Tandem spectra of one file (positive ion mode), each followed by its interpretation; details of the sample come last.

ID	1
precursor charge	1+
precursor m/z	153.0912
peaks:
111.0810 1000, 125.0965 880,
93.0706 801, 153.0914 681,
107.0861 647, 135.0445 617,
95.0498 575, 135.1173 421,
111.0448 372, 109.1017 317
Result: The ion is C9H13O2+. RT = 12.2 min.
Assigned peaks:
  93.0706 = C7H9+ (C2H4O2 lost)
  95.0498 = C6H7O+ (C3H6O lost)
  107.0861 = C8H11+ (CH2O2 lost)
  109.1017 = C8H13+ (CO2 lost)
  111.0448 = C6H7O2+ (C3H6 lost)
  111.0810 = C7H11O+ (C2H2O lost)
  125.0965 = C8H13O+ (CO lost)
  153.0914 = precursor

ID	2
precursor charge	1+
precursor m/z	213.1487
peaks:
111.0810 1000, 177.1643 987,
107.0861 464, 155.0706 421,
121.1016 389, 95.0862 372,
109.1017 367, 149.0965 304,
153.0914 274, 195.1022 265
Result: The ion is C12H21O3+. RT = 12.1 min.
Assigned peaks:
  95.0862 = C7H11+
  107.0861 = C8H11+
  109.1017 = C8H13+
  111.0810 = C7H11O+
  121.1016 = C9H13+ (C3H8O3 lost)
  149.0965 = C10H13O+ (C2H8O2 lost)
  153.0914 = C9H13O2+ (C3H8O lost)
  155.0706 = C8H11O3+ (C4H10 lost)

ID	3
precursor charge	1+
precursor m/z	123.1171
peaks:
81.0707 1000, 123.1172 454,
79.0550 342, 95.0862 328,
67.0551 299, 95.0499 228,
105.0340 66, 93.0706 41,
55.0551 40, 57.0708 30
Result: The ion is C9H15+. RT = 12.4 min.
Assigned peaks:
  67.0551 = C5H7+ (C4H8 lost)
  79.0550 = C6H7+ (C3H8 lost)
  81.0707 = C6H9+ (C3H6 lost)
  93.0706 = C7H9+ (C2H6 lost)
  95.0862 = C7H11+ (C2H4 lost)
  123.1172 = precursor

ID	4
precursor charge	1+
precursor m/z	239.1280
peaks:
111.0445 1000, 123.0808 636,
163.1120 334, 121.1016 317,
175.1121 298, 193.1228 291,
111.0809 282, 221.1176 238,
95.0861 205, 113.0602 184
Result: The ion is C13H19O4+. RT = 12.3 min.
Assigned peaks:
  95.0861 = C7H11+
  111.0445 = C6H7O2+
  111.0809 = C7H11O+
  113.0602 = C6H9O2+
  121.1016 = C9H13+
  123.0808 = C8H11O+
  163.1120 = C11H15O+ (C2H4O3 lost)
  175.1121 = C12H15O+ (CH2O2 + H2O lost)
  193.1228 = C12H17O2+ (CH2O2 lost)
  221.1176 = C13H17O3+ (H2O lost)

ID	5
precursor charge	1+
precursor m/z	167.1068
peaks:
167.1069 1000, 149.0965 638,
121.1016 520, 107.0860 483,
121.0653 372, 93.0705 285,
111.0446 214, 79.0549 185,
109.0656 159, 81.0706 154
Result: The ion is C10H15O2+. RT = 12.3 min.
Assigned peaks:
  79.0549 = C6H7+ (C4H8O2 lost)
  81.0706 = C6H9+ (C4H6O2 lost)
  93.0705 = C7H9+ (C3H6O2 lost)
  107.0860 = C8H11+ (C2H4O2 lost)
  109.0656 = C7H9O+ (C3H6O lost)
  111.0446 = C6H7O2+ (C4H8 lost)
  121.0653 = C8H9O+ (C2H6O lost)
  121.1016 = C9H13+ (CH2O2 lost)
  149.0965 = C10H13O+ (H2O lost)
  167.1069 = precursor

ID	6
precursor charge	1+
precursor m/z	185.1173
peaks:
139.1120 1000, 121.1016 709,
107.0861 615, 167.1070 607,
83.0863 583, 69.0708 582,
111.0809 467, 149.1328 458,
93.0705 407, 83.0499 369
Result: Ion C10H17O3+, likely [M+H]+ of C10H16O3; structure open. RT = 12.4 min.
Assigned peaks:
  69.0708 = C5H9+
  83.0499 = C5H7O+
  83.0863 = C6H11+
  93.0705 = C7H9+ (C3H8O3 lost)
  107.0861 = C8H11+ (C2H6O3 lost)
  111.0809 = C7H11O+ (C3H6O2 lost)
  121.1016 = C9H13+ (CH2O2 + H2O lost)
  139.1120 = C9H15O+ (CH2O2 lost)
  167.1070 = C10H15O2+ (H2O lost)

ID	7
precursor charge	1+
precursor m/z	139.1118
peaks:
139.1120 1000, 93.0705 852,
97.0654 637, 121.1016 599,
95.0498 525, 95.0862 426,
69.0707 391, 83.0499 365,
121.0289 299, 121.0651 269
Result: The ion is C9H15O+. RT = 12.2 min.
Assigned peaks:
  69.0707 = C5H9+ (C4H6O lost)
  83.0499 = C5H7O+ (C4H8 lost)
  93.0705 = C7H9+ (C2H6O lost)
  95.0498 = C6H7O+ (C3H8 lost)
  95.0862 = C7H11+ (C2H4O lost)
  97.0654 = C6H9O+ (C3H6 lost)
  121.1016 = C9H13+ (H2O lost)
  139.1120 = precursor

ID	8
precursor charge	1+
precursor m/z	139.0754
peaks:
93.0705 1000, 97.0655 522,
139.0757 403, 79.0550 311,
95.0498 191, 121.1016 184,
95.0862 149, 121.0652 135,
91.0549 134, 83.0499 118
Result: The ion is C8H11O2+. RT = 12.3 min.
Assigned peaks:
  79.0550 = C6H7+ (C2H4O2 lost)
  83.0499 = C5H7O+ (C3H4O lost)
  91.0549 = C7H7+ (CH4O2 lost)
  93.0705 = C7H9+ (CH2O2 lost)
  95.0498 = C6H7O+ (C2H4O lost)
  95.0862 = C7H11+ (CO2 lost)
  97.0655 = C6H9O+ (C2H2O lost)
  121.0652 = C8H9O+ (H2O lost)
  139.0757 = precursor

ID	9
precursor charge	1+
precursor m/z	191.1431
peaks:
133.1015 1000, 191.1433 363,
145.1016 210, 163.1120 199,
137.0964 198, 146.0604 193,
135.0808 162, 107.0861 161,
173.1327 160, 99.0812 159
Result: The ion is C13H19O+. RT = 12.3 min.
Assigned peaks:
  99.0812 = C6H11O+ (C7H8 lost)
  107.0861 = C8H11+ (C5H8O lost)
  133.1015 = C10H13+ (C3H6O lost)
  135.0808 = C9H11O+ (C4H8 lost)
  137.0964 = C9H13O+ (C4H6 lost)
  145.1016 = C11H13+ (C2H6O lost)
  163.1120 = C11H15O+ (C2H4 lost)
  173.1327 = C13H17+ (H2O lost)
  191.1433 = precursor

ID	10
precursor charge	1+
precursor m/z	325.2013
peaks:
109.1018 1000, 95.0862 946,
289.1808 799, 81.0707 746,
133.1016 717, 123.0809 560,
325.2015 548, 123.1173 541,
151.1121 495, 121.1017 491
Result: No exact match. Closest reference: FA 18:3;O2 ([M+H-H2O]+ 293.2111), shifted by +31.9898 (+O2). That gives C18H29O5+. Treat the relationship as a lead only. RT = 12.2 min.
Assigned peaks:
  81.0707 = C6H9+
  95.0862 = C7H11+
  109.1018 = C8H13+
  121.1017 = C9H13+
  123.0809 = C8H11O+
  123.1173 = C9H15+
  133.1016 = C10H13+
  151.1121 = C10H15O+
  325.2015 = precursor

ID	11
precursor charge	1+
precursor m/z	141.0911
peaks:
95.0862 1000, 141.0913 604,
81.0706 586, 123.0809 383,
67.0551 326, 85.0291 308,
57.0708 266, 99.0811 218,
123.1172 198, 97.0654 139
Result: Ion C8H13O2+, likely [M+H]+ of C8H12O2; structure open. RT = 12.2 min.
Assigned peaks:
  57.0708 = C4H9+ (C4H4O2 lost)
  67.0551 = C5H7+ (C3H6O2 lost)
  81.0706 = C6H9+ (C2H4O2 lost)
  85.0291 = C4H5O2+ (C4H8 lost)
  95.0862 = C7H11+ (CH2O2 lost)
  97.0654 = C6H9O+ (C2H4O lost)
  99.0811 = C6H11O+ (C2H2O lost)
  123.0809 = C8H11O+ (H2O lost)
  141.0913 = precursor

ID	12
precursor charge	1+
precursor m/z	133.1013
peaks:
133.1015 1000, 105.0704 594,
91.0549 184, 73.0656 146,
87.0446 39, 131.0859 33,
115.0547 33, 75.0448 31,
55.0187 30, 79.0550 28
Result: The ion is C10H13+. RT = 12.3 min.
Assigned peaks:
  79.0550 = C6H7+ (C4H6 lost)
  91.0549 = C7H7+ (C3H6 lost)
  105.0704 = C8H9+ (C2H4 lost)
  133.1015 = precursor

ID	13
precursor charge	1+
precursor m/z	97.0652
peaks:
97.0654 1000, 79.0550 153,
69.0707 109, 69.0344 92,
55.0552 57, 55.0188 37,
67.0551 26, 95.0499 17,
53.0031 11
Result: The ion is C6H9O+. RT = 12.3 min.
Assigned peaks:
  53.0031 = C3HO+ (C3H8 lost)
  55.0188 = C3H3O+ (C3H6 lost)
  55.0552 = C4H7+ (C2H2O lost)
  67.0551 = C5H7+ (CH2O lost)
  69.0344 = C4H5O+ (C2H4 lost)
  69.0707 = C5H9+ (CO lost)
  79.0550 = C6H7+ (H2O lost)
  97.0654 = precursor

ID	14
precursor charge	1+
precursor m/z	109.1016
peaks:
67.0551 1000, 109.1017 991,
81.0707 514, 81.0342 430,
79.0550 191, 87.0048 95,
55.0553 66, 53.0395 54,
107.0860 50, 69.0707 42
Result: The ion is C8H13+. RT = 12.2 min.
Assigned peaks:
  53.0395 = C4H5+ (C4H8 lost)
  55.0553 = C4H7+ (C4H6 lost)
  67.0551 = C5H7+ (C3H6 lost)
  69.0707 = C5H9+ (C3H4 lost)
  79.0550 = C6H7+ (C2H6 lost)
  81.0707 = C6H9+ (C2H4 lost)
  109.1017 = precursor

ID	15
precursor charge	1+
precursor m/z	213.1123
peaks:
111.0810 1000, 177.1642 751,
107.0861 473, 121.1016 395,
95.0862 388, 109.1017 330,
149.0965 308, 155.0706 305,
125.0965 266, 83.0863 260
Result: The ion is C11H17O4+. RT = 12.1 min.
Assigned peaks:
  83.0863 = C6H11+
  95.0862 = C7H11+
  107.0861 = C8H11+
  109.1017 = C8H13+
  111.0810 = C7H11O+
  121.1016 = C9H13+ (C2H4O4 lost)
  125.0965 = C8H13O+ (C3H4O3 lost)
  149.0965 = C10H13O+ (CH2O2 + H2O lost)
  155.0706 = C8H11O3+ (C3H6O lost)

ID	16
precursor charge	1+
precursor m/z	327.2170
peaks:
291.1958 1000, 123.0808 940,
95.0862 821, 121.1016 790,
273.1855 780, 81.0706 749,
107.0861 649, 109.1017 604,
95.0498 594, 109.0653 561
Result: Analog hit: FA 18:3;O2 | [M+H-H2O]+ | delta +34.0055 | +H2O2. Ion formula C18H31O5+. The link is tentative. RT = 12.3 min.
Assigned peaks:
  81.0706 = C6H9+
  95.0498 = C6H7O+
  95.0862 = C7H11+
  107.0861 = C8H11+
  109.0653 = C7H9O+
  109.1017 = C8H13+
  121.1016 = C9H13+
  123.0808 = C8H11O+

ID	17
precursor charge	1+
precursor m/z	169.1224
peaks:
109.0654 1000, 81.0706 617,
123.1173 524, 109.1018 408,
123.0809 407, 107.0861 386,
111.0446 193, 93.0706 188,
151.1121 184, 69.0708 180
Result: The ion is C10H17O2+. RT = 12.3 min.
Assigned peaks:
  69.0708 = C5H9+
  81.0706 = C6H9+ (C4H8O2 lost)
  93.0706 = C7H9+ (C3H8O2 lost)
  107.0861 = C8H11+ (C2H6O2 lost)
  109.0654 = C7H9O+ (C3H8O lost)
  109.1018 = C8H13+ (C2H4O2 lost)
  111.0446 = C6H7O2+ (C4H10 lost)
  123.0809 = C8H11O+ (C2H6O lost)
  123.1173 = C9H15+ (CH2O2 lost)
  151.1121 = C10H15O+ (H2O lost)

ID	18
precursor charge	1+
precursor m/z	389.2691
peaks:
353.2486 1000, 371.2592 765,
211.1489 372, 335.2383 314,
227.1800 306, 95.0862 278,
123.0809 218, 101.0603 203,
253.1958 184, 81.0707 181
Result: The ion is C24H37O4+. Class: Steroids and steroid derivatives. RT = 12.2 min.
Assigned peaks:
  81.0707 = C6H9+
  95.0862 = C7H11+
  101.0603 = C5H9O2+
  123.0809 = C8H11O+
  211.1489 = C16H19+
  227.1800 = C17H23+
  253.1958 = C19H25+
  335.2383 = C24H31O+ (3 H2O lost)
  353.2486 = C24H33O2+ (2 H2O lost)
  371.2592 = C24H35O3+ (H2O lost)

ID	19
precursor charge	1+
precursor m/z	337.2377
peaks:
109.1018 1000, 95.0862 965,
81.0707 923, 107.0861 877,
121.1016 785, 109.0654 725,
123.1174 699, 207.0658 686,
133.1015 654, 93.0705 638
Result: Ion C20H33O4+, likely [M+H]+ of C20H32O4; structure open. RT = 12.2 min.
Possible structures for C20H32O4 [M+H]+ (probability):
  CC1(C(=O)O)CCCC2(C)C3CCC4CC3(CCC12)CC4(O)CO 5%
  C=C1CCC2C(C)(C(=O)O)CCCC2(C)C1CCC(=CCO)CO 3%
  CC(C=CC1C(C)(O)C(O)C(O)C2C(C)(C)CCCC21C)=CC=O 3%
  none of these 89%
Assigned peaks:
  81.0707 = C6H9+
  93.0705 = C7H9+
  95.0862 = C7H11+
  107.0861 = C8H11+
  109.0654 = C7H9O+
  109.1018 = C8H13+
  121.1016 = C9H13+
  123.1174 = C9H15+
  133.1015 = C10H13+

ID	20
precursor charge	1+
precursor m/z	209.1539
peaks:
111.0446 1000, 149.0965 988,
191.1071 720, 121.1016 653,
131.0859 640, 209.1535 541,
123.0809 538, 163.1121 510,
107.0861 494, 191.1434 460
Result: The ion is C13H21O2+. RT = 12.2 min.
Assigned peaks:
  107.0861 = C8H11+
  111.0446 = C6H7O2+ (C7H14 lost)
  121.1016 = C9H13+ (C4H8O2 lost)
  123.0809 = C8H11O+ (C5H10O lost)
  131.0859 = C10H11+ (C3H10O2 lost)
  149.0965 = C10H13O+ (C3H8O lost)
  163.1121 = C11H15O+ (C2H6O lost)
  191.1434 = C13H19O+ (H2O lost)
  209.1535 = precursor

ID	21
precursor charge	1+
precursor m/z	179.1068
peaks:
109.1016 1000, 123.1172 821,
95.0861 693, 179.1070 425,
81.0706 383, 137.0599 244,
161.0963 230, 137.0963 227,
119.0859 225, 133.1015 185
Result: The ion is C11H15O2+. RT = 12.3 min.
Assigned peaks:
  81.0706 = C6H9+ (C5H6O2 lost)
  95.0861 = C7H11+ (C4H4O2 lost)
  109.1016 = C8H13+ (C3H2O2 lost)
  119.0859 = C9H11+ (C2H4O2 lost)
  123.1172 = C9H15+ (C2O2 lost)
  133.1015 = C10H13+ (CH2O2 lost)
  137.0599 = C8H9O2+ (C3H6 lost)
  137.0963 = C9H13O+ (C2H2O lost)
  161.0963 = C11H13O+ (H2O lost)
  179.1070 = precursor

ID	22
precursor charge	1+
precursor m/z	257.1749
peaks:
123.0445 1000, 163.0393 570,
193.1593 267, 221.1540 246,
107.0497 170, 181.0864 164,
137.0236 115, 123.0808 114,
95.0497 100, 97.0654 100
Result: Ion C14H25O4+, likely [M+H]+ of C14H24O4; structure open. RT = 12.1 min.
Assigned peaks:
  95.0497 = C6H7O+
  97.0654 = C6H9O+
  107.0497 = C7H7O+
  123.0445 = C7H7O2+
  123.0808 = C8H11O+
  193.1593 = C13H21O+ (CH2O2 + H2O lost)
  221.1540 = C14H21O2+ (2 H2O lost)

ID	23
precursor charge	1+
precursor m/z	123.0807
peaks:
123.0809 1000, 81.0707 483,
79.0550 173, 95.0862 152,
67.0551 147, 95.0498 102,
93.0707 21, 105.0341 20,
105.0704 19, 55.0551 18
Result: The ion is C8H11O+. RT = 12.3 min.
Assigned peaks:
  67.0551 = C5H7+ (C3H4O lost)
  79.0550 = C6H7+ (C2H4O lost)
  81.0707 = C6H9+ (C2H2O lost)
  93.0707 = C7H9+ (CH2O lost)
  95.0498 = C6H7O+ (C2H4 lost)
  95.0862 = C7H11+ (CO lost)
  123.0809 = precursor

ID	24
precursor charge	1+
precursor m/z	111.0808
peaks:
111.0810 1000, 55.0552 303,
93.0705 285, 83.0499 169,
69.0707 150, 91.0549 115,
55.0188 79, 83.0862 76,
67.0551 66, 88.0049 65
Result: The ion is C7H11O+. RT = 12.2 min.
Assigned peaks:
  55.0188 = C3H3O+ (C4H8 lost)
  55.0552 = C4H7+ (C3H4O lost)
  67.0551 = C5H7+ (C2H4O lost)
  69.0707 = C5H9+ (C2H2O lost)
  83.0499 = C5H7O+ (C2H4 lost)
  83.0862 = C6H11+ (CO lost)
  93.0705 = C7H9+ (H2O lost)
  111.0810 = precursor

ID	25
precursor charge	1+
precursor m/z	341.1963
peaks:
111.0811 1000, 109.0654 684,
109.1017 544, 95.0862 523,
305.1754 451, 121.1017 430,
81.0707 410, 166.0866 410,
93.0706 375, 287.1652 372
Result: The ion is C18H29O6+. RT = 12.2 min.
Assigned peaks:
  81.0707 = C6H9+
  93.0706 = C7H9+
  95.0862 = C7H11+
  109.0654 = C7H9O+
  109.1017 = C8H13+
  111.0811 = C7H11O+
  121.1017 = C9H13+
  287.1652 = C18H23O3+ (3 H2O lost)
  305.1754 = C18H25O4+ (2 H2O lost)

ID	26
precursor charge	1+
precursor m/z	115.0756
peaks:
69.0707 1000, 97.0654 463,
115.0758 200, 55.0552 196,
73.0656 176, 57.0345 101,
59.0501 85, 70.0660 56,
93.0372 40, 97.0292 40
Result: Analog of Mevalolactone (CC1(O)CCOC(=O)C1); mass difference -15.9949, -O. That gives C6H10O2 ([M+H]+). Suggests one oxygen fewer (a deoxy form). The formula is firmer than the structure. RT = 12.3 min.
Assigned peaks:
  55.0552 = C4H7+ (C2H4O2 lost)
  59.0501 = C3H7O+ (C3H4O lost)
  69.0707 = C5H9+ (CH2O2 lost)
  73.0656 = C4H9O+ (C2H2O lost)
  97.0654 = C6H9O+ (H2O lost)
  115.0758 = precursor

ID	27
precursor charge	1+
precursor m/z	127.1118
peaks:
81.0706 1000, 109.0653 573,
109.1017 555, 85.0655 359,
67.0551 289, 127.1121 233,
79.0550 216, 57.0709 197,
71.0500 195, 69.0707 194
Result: The ion is C8H15O+. May be an in-source fragment. RT = 12.3 min.
Assigned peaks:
  57.0709 = C4H9+ (C4H6O lost)
  67.0551 = C5H7+ (C3H8O lost)
  69.0707 = C5H9+ (C3H6O lost)
  71.0500 = C4H7O+ (C4H8 lost)
  79.0550 = C6H7+ (C2H8O lost)
  81.0706 = C6H9+ (C2H6O lost)
  85.0655 = C5H9O+ (C3H6 lost)
  109.1017 = C8H13+ (H2O lost)
  127.1121 = precursor

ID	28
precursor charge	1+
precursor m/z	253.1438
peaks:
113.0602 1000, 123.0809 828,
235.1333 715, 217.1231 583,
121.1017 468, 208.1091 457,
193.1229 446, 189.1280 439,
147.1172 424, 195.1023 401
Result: The ion is C14H21O4+. RT = 12.2 min.
Assigned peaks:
  113.0602 = C6H9O2+
  121.1017 = C9H13+
  123.0809 = C8H11O+
  147.1172 = C11H15+
  189.1280 = C13H17O+ (CH2O2 + H2O lost)
  193.1229 = C12H17O2+ (C2H4O2 lost)
  195.1023 = C11H15O3+ (C3H6O lost)
  217.1231 = C14H17O2+ (2 H2O lost)
  235.1333 = C14H19O3+ (H2O lost)

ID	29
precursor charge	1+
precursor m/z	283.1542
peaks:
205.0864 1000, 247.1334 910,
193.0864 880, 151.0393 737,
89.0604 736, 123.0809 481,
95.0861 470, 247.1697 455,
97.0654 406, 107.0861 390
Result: Ion C15H23O5+, likely [M+H]+ of C15H22O5; structure open. RT = 12.1 min.
Assigned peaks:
  89.0604 = C4H9O2+
  95.0861 = C7H11+
  97.0654 = C6H9O+
  107.0861 = C8H11+
  123.0809 = C8H11O+
  151.0393 = C8H7O3+
  193.0864 = C11H13O3+ (C4H10O2 lost)
  205.0864 = C12H13O3+ (C3H10O2 lost)
  247.1334 = C15H19O3+ (2 H2O lost)

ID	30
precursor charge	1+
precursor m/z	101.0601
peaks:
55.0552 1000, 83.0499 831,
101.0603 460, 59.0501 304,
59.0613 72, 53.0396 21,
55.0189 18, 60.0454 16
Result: The ion is C5H9O2+. RT = 12.4 min.
Assigned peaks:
  55.0552 = C4H7+ (CH2O2 lost)
  59.0501 = C3H7O+ (C2H2O lost)
  83.0499 = C5H7O+ (H2O lost)
  101.0603 = precursor

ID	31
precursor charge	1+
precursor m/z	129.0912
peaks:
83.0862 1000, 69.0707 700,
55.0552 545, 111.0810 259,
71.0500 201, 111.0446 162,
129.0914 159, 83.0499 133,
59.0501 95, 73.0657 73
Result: Ion C7H13O2+, likely [M+H]+ of C7H12O2; structure open. RT = 12.3 min.
Assigned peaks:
  55.0552 = C4H7+ (C3H6O2 lost)
  59.0501 = C3H7O+ (C4H6O lost)
  69.0707 = C5H9+ (C2H4O2 lost)
  71.0500 = C4H7O+ (C3H6O lost)
  73.0657 = C4H9O+ (C3H4O lost)
  83.0499 = C5H7O+ (C2H6O lost)
  83.0862 = C6H11+ (CH2O2 lost)
  111.0810 = C7H11O+ (H2O lost)
  129.0914 = precursor

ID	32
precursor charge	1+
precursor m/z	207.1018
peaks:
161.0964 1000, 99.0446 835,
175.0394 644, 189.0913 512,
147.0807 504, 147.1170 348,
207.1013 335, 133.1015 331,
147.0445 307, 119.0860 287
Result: The ion is C12H15O3+. RT = 12.3 min.
Assigned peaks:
  99.0446 = C5H7O2+
  119.0860 = C9H11+ (C3H4O3 lost)
  133.1015 = C10H13+ (C2H2O3 lost)
  147.0445 = C9H7O2+ (C3H8O lost)
  147.0807 = C10H11O+ (C2H4O2 lost)
  161.0964 = C11H13O+ (CH2O2 lost)
  189.0913 = C12H13O2+ (H2O lost)
  207.1013 = precursor

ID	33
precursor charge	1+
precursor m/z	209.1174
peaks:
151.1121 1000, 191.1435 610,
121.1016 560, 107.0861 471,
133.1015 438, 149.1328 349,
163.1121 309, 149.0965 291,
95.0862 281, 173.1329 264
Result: The ion is C12H17O3+. RT = 12.3 min.
Assigned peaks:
  95.0862 = C7H11+
  107.0861 = C8H11+
  121.1016 = C9H13+ (C3H4O3 lost)
  133.1015 = C10H13+ (C2H4O3 lost)
  149.0965 = C10H13O+ (C2H4O2 lost)
  151.1121 = C10H15O+ (C2H2O2 lost)
  163.1121 = C11H15O+ (CH2O2 lost)

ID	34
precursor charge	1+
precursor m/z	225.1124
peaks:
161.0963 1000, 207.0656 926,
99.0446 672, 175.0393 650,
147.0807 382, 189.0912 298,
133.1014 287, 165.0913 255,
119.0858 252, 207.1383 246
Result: The ion is C12H17O4+. RT = 12.3 min.
Assigned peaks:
  99.0446 = C5H7O2+
  119.0858 = C9H11+
  133.1014 = C10H13+ (C2H4O4 lost)
  147.0807 = C10H11O+ (C2H6O3 lost)
  161.0963 = C11H13O+ (CH2O2 + H2O lost)
  165.0913 = C10H13O2+ (C2H4O2 lost)
  189.0912 = C12H13O2+ (2 H2O lost)

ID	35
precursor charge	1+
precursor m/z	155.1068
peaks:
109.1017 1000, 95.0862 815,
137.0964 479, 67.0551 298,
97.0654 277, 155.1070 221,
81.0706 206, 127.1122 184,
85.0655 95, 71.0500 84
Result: The ion is C9H15O2+. RT = 12.2 min.
Assigned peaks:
  67.0551 = C5H7+ (C4H8O2 lost)
  71.0500 = C4H7O+ (C5H8O lost)
  81.0706 = C6H9+ (C3H6O2 lost)
  85.0655 = C5H9O+ (C4H6O lost)
  95.0862 = C7H11+ (C2H4O2 lost)
  97.0654 = C6H9O+ (C3H6O lost)
  109.1017 = C8H13+ (CH2O2 lost)
  127.1122 = C8H15O+ (CO lost)
  137.0964 = C9H13O+ (H2O lost)
  155.1070 = precursor

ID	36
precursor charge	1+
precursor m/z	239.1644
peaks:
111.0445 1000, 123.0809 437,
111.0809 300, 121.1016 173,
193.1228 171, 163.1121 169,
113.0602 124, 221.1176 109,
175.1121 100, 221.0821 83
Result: The ion is C14H23O3+. RT = 12.3 min.
Assigned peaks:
  111.0445 = C6H7O2+
  111.0809 = C7H11O+
  113.0602 = C6H9O2+
  121.1016 = C9H13+
  123.0809 = C8H11O+
  163.1121 = C11H15O+ (C3H8O2 lost)
  175.1121 = C12H15O+ (C2H8O2 lost)
  193.1228 = C12H17O2+ (C2H6O lost)

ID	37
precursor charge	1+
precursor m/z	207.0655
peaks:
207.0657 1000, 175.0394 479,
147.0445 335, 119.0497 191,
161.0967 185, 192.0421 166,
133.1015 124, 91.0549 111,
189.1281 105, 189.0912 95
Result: The ion is C11H11O4+. RT = 12.2 min.
Assigned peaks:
  91.0549 = C7H7+
  119.0497 = C8H7O+ (C3H4O3 lost)
  147.0445 = C9H7O2+ (C2H4O2 lost)
  175.0394 = C10H7O3+ (CH4O lost)
  192.0421 = C10H8O4+•
  207.0657 = precursor

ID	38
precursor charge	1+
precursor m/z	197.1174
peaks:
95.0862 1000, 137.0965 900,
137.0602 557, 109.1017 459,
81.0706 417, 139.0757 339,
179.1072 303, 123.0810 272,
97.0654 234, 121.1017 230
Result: The ion is C11H17O3+. RT = 12.1 min.
Assigned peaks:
  81.0706 = C6H9+
  95.0862 = C7H11+
  97.0654 = C6H9O+
  109.1017 = C8H13+ (C3H4O3 lost)
  121.1017 = C9H13+ (C2H4O3 lost)
  123.0810 = C8H11O+ (C3H6O2 lost)
  137.0602 = C8H9O2+ (C3H8O lost)
  137.0965 = C9H13O+ (C2H4O2 lost)
  139.0757 = C8H11O2+ (C3H6O lost)
  179.1072 = C11H15O2+ (H2O lost)

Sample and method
Sample origin: Mus musculus
Acquired on: Q-Exactive
Study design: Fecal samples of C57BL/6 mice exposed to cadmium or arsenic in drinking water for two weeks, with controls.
Time: 2 weeks exposure
Material: feces
Medium: drinking water
Method: nanoLC Q-Exactive positive DDA
Strain: C57BL/6
Data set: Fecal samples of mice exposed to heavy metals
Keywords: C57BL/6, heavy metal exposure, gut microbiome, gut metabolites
